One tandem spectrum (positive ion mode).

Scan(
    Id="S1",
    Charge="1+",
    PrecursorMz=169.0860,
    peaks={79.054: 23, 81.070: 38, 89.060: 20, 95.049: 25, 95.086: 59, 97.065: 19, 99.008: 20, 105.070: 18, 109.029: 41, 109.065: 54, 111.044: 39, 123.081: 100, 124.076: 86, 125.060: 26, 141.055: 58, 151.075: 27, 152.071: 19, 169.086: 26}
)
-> Likely formula C9H12O3 ([M+H]+, ion C9H13O3+). It comes off at 99 s.
Peaks:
79.054 C6H7+
81.070 C6H9+
89.060 C4H9O2+
95.049 C6H7O+
95.086 C7H11+
97.065 C6H9O+
99.008 C4H3O3+
105.070 C8H9+
109.029 C6H5O2+
109.065 C7H9O+
111.044 C6H7O2+
123.081 C8H11O+
125.060 C7H9O2+
141.055 C7H9O3+
151.075 C9H11O2+
169.086 C9H13O3+ precursor

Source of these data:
Organism or sample type: Homo sapiens
MS platform: Q Exactive
Study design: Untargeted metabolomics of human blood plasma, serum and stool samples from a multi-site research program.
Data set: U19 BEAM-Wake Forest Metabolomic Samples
Keywords: Serum, Plasma, Fecal
